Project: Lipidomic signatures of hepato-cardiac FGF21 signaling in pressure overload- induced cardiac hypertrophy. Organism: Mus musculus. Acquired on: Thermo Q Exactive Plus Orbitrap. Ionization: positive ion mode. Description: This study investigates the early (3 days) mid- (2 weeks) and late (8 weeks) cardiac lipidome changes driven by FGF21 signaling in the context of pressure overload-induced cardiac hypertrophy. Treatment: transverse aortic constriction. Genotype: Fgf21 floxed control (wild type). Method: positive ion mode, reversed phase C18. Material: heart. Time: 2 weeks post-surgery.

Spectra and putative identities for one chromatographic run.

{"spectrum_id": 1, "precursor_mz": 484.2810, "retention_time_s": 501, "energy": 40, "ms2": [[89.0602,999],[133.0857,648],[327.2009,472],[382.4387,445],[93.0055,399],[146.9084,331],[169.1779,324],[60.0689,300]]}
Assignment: Not annotated.

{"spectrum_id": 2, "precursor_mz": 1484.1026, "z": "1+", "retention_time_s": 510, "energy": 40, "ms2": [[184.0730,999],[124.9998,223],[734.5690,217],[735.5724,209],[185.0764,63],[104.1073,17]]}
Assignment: No annotation.

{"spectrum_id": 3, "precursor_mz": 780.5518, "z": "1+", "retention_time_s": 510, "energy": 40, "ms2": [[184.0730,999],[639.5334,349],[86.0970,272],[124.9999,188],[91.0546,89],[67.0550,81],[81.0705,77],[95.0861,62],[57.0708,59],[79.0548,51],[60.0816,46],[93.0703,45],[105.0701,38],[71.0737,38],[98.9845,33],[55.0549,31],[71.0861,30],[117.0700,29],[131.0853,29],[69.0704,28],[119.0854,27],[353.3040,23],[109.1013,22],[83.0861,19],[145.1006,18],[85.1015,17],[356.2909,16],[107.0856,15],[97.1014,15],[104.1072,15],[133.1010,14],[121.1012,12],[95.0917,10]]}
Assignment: The ion is C44H79NO8P+. Class: Glycerophospholipids.
Peaks:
m/z 57.0708 C4H9+
m/z 60.0816 C3H10N+
m/z 67.0550 C5H7+
m/z 79.0548 C6H7+
m/z 81.0705 C6H9+
m/z 86.0970 C5H12N+
m/z 91.0546 C7H7+
m/z 93.0703 C7H9+
m/z 95.0861 C7H11+
m/z 124.9999 C2H6O4P+

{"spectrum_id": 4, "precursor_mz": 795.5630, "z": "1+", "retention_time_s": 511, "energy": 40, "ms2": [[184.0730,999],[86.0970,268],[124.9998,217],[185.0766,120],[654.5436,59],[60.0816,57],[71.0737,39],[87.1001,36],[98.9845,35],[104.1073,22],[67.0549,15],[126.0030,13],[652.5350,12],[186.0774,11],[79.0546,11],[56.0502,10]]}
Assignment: The ion is C44H80N2O8P+. This ion alone may not settle the call.
Peaks:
m/z 60.0816 C3H10N+
m/z 86.0970 C5H12N+
m/z 124.9998 C2H6O4P+

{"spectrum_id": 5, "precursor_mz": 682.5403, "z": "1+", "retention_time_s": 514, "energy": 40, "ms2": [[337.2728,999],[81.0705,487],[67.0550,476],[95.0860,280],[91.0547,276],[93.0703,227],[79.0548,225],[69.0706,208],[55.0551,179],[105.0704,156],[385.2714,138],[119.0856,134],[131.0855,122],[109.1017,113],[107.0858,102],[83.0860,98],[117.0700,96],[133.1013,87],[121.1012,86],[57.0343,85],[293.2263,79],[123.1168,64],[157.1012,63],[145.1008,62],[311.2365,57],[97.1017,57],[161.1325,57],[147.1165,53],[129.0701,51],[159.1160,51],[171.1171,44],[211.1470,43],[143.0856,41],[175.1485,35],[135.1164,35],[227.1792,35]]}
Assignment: Tentative: DG 18:2_22:6 (C43H68O5, [M+NH4]+). Double-bond positions are not determined.
Peaks:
m/z 79.0548 C6H7+
m/z 81.0705 C6H9+
m/z 83.0860 C6H11+
m/z 93.0703 C7H9+
m/z 95.0860 C7H11+
m/z 105.0704 C8H9+
m/z 107.0858 C8H11+
m/z 109.1017 C8H13+
m/z 117.0700 C9H9+
m/z 119.0856 C9H11+
m/z 121.1012 C9H13+
m/z 123.1168 C9H15+
m/z 129.0701 C10H9+
m/z 131.0855 C10H11+
m/z 133.1013 C10H13+
m/z 145.1008 C11H13+
m/z 147.1165 C11H15+
m/z 157.1012 C12H13+
m/z 161.1325 C12H17+
m/z 171.1171 C13H15+
m/z 175.1485 C13H19+
m/z 227.1792 C17H23+
m/z 293.2263 C22H29+
m/z 311.2365 C22H31O+
m/z 337.2728 C21H37O3+

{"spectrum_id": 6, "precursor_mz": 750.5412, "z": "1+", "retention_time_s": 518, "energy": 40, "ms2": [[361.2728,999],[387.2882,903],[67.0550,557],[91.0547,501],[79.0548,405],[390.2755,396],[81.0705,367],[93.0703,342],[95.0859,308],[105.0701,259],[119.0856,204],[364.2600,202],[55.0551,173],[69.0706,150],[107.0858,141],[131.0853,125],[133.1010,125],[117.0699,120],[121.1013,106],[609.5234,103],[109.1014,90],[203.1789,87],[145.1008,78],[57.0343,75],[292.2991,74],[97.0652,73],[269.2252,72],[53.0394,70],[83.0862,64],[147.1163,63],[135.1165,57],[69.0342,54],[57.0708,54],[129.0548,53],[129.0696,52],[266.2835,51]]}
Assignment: Level 3: C43H76NO7P | [M+H]+ | PE O-38:6 or isomer. Only the total of carbons and double bonds is known.
Peaks:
m/z 67.0550 C5H7+
m/z 79.0548 C6H7+
m/z 81.0705 C6H9+
m/z 83.0862 C6H11+
m/z 91.0547 C7H7+
m/z 93.0703 C7H9+
m/z 95.0859 C7H11+
m/z 97.0652 C6H9O+
m/z 105.0701 C8H9+
m/z 107.0858 C8H11+
m/z 109.1014 C8H13+
m/z 117.0699 C9H9+
m/z 119.0856 C9H11+
m/z 121.1013 C9H13+
m/z 129.0548 C6H9O3+
m/z 131.0853 C10H11+
m/z 133.1010 C10H13+
m/z 135.1165 C10H15+
m/z 145.1008 C11H13+
m/z 203.1789 C15H23+
m/z 292.2991 C20H38N+
m/z 361.2728 C23H37O3+
m/z 364.2600 C18H39NO4P+
m/z 387.2882 C25H39O3+
m/z 390.2755 C20H41NO4P+

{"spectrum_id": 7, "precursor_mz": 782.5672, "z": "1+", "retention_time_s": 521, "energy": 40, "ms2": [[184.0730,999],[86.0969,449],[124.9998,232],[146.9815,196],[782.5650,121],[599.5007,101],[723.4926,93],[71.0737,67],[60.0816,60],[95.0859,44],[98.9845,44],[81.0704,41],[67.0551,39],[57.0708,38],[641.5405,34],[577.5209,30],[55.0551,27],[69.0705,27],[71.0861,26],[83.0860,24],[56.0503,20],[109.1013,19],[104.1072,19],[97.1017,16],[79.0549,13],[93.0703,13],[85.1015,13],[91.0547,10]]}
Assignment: The ion is C42H82NNaO8P+.
Peaks:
m/z 60.0816 C3H10N+
m/z 81.0704 C6H9+
m/z 86.0969 C5H12N+
m/z 95.0859 C7H11+
m/z 146.9815 C2H5NaO4P+
m/z 723.4926 C39H73NaO8P+
m/z 782.5650 C42H82NNaO8P+ (precursor)

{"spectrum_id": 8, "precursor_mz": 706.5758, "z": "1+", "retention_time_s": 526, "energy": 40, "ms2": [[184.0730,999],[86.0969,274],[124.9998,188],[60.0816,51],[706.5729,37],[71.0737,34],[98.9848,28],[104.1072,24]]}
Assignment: Lipid: PC O-31:0 (C39H80NO7P, [M+H]+).
Peaks:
m/z 60.0816 C3H10N+
m/z 86.0969 C5H12N+
m/z 124.9998 C2H6O4P+
m/z 706.5729 C39H81NO7P+ (precursor)

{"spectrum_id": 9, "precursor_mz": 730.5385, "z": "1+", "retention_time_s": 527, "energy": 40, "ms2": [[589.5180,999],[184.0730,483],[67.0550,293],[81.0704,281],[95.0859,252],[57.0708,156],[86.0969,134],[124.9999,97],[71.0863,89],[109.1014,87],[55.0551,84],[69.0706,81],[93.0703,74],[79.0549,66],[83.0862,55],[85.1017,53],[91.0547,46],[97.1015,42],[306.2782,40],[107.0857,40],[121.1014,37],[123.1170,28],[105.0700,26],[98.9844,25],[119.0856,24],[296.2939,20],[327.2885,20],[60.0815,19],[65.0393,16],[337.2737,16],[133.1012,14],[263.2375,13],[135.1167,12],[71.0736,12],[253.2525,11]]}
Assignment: The ion is C40H77NO8P+.
Peaks:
m/z 55.0551 C4H7+
m/z 57.0708 C4H9+
m/z 67.0550 C5H7+
m/z 69.0706 C5H9+
m/z 71.0863 C5H11+
m/z 79.0549 C6H7+
m/z 81.0704 C6H9+
m/z 83.0862 C6H11+
m/z 85.1017 C6H13+
m/z 86.0969 C5H12N+
m/z 91.0547 C7H7+
m/z 93.0703 C7H9+
m/z 95.0859 C7H11+
m/z 97.1015 C7H13+
m/z 109.1014 C8H13+
m/z 124.9999 C2H6O4P+
m/z 306.2782 C20H36NO+
m/z 589.5180 C38H69O4+

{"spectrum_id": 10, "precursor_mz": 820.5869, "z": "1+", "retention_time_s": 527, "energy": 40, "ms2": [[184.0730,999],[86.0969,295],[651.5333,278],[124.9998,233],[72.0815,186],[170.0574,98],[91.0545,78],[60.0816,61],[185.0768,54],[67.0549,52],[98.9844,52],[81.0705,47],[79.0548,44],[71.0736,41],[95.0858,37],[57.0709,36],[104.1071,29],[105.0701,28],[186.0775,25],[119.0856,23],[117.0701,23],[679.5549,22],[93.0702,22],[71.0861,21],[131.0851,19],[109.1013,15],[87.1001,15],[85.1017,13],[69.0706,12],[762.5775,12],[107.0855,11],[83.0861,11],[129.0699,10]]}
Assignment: Ion C47H83NO8P+, likely [M+H]+ of C47H82NO8P; structure open.
Peaks:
m/z 60.0816 C3H10N+
m/z 67.0549 C5H7+
m/z 72.0815 C4H10N+
m/z 79.0548 C6H7+
m/z 81.0705 C6H9+
m/z 86.0969 C5H12N+
m/z 91.0545 C7H7+
m/z 98.9844 H4O4P+
m/z 124.9998 C2H6O4P+
m/z 170.0574 C4H13NO4P+

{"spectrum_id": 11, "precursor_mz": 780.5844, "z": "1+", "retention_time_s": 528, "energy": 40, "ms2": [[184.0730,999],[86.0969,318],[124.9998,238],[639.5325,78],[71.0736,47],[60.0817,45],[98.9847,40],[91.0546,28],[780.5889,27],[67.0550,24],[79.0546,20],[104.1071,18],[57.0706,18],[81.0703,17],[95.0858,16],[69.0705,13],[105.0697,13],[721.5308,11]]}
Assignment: Ion C45H83NO7P+, likely [M+H]+ of C45H82NO7P; structure open.
Peaks:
m/z 60.0817 C3H10N+
m/z 86.0969 C5H12N+
m/z 124.9998 C2H6O4P+
m/z 780.5889 C45H83NO7P+ (precursor)

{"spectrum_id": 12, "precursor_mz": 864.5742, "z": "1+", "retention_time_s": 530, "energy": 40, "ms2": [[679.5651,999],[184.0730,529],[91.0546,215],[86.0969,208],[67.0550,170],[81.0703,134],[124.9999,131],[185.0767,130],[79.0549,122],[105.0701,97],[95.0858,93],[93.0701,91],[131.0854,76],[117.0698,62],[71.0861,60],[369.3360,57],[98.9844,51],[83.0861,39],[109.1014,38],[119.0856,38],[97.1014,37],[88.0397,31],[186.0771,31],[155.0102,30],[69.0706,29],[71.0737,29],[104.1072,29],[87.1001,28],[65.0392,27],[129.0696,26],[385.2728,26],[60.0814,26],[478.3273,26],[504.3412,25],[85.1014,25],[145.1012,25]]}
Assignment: [M+H]+ of PS 42:6, C48H82NO10P (rule-based lipid annotation).
Peaks:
m/z 67.0550 C5H7+
m/z 71.0861 C5H11+
m/z 79.0549 C6H7+
m/z 81.0703 C6H9+
m/z 91.0546 C7H7+
m/z 93.0701 C7H9+
m/z 95.0858 C7H11+
m/z 98.9844 H4O4P+
m/z 105.0701 C8H9+
m/z 117.0698 C9H9+
m/z 131.0854 C10H11+
m/z 369.3360 C23H45O3+
